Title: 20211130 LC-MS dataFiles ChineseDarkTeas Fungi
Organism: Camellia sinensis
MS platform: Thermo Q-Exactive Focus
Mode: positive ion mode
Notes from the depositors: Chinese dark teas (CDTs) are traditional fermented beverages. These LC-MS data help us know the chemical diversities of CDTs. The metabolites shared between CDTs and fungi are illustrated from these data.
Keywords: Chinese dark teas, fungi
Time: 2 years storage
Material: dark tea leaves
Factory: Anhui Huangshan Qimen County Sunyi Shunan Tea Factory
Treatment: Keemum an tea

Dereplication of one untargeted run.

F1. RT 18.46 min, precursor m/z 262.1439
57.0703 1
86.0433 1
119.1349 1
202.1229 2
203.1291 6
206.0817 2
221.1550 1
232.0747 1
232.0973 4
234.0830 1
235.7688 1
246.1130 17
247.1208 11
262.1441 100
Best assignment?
C15H20NO3+; most likely C15H19NO3 as [M+H]+. No structure assigned. Likely class: Benzoxazoles. Estimated probability 0.96.
Fragment ions: 262.1441 = C15H20NO3+ (precursor); 247.1208 = C14H17NO3+•; 246.1130 = C14H16NO3+ (CH4 lost); 232.0973 = C13H14NO3+ (C2H6 lost); 206.0817 = C11H12NO3+ (C4H8 lost); 202.1229 = C13H16NO+ (C2H4O2 lost); 57.0703 = C4H9+

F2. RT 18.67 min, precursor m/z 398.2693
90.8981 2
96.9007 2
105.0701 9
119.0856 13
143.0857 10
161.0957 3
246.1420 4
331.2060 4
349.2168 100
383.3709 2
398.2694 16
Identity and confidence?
Composition C25H36NO3+; not identified further. Estimated probability 1.00.
Fragment ions: 398.2694 = C25H36NO3+ (precursor); 349.2168 = C24H29O2+ (CH7NO lost); 143.0857 = C11H11+; 119.0856 = C9H11+; 105.0701 = C8H9+

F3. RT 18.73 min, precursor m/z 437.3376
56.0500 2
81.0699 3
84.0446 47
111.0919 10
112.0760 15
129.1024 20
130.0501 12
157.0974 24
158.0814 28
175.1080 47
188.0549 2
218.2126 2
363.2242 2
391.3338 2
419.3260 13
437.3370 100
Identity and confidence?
C25H45N2O4+; most likely C25H44N2O4 as [M+H]+. No structure assigned. Likely class: Carboxylic acids and derivatives. Estimated probability 0.92.
Fragment ions: 437.3370 = C25H45N2O4+ (precursor); 218.2126 = C12H28NO2+; 175.1080 = C7H15N2O3+; 158.0814 = C7H12NO3+; 157.0974 = C7H13N2O2+; 130.0501 = C5H8NO3+; 129.1024 = C6H13N2O+; 112.0760 = C6H10NO+; 111.0919 = C6H11N2+; 84.0446 = C4H6NO+; 81.0699 = C6H9+; 56.0500 = C3H6N+

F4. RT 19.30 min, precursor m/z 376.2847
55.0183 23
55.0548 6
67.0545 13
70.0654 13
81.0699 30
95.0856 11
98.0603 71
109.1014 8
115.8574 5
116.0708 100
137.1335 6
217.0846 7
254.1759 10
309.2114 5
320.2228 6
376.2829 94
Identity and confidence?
Composition C23H38NO3+; not identified further. Likely class: Carboxylic acids and derivatives. Estimated probability 0.95.
Fragment ions: 376.2829 = C23H38NO3+ (precursor); 320.2228 = C19H30NO3+ (C4H8 lost); 254.1759 = C14H24NO3+; 137.1335 = C10H17+; 116.0708 = C5H10NO2+; 109.1014 = C8H13+; 98.0603 = C5H8NO+; 95.0856 = C7H11+; 81.0699 = C6H9+; 70.0654 = C4H8N+; 67.0545 = C5H7+; 55.0548 = C4H7+; 55.0183 = C3H3O+

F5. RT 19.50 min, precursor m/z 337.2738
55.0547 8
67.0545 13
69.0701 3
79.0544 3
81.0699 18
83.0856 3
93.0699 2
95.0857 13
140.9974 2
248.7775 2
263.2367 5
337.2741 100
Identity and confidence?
Composition C21H37O3+; not identified further. Estimated probability 1.00.
Fragment ions: 337.2741 = C21H37O3+ (precursor); 263.2367 = C18H31O+ (C3H6O2 lost); 95.0857 = C7H11+; 93.0699 = C7H9+; 83.0856 = C6H11+; 81.0699 = C6H9+; 79.0544 = C6H7+; 69.0701 = C5H9+; 67.0545 = C5H7+; 55.0547 = C4H7+

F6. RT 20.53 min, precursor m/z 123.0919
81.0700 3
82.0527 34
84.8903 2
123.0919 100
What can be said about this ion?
C7H11N2+; most likely C7H10N2 as [M+H]+. No structure assigned. Estimated probability 0.92.
Fragment ions: 123.0919 = C7H11N2+ (precursor); 81.0700 = C6H9+ (CH2N2 lost)

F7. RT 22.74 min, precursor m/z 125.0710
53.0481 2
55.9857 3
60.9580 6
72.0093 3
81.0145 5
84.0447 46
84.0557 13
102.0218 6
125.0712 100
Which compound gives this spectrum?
Composition C6H9N2O+; not identified further. Estimated probability 1.00.
Fragment ions: 125.0712 = C6H9N2O+ (precursor); 84.0447 = C4H6NO+ (C2H3N lost)
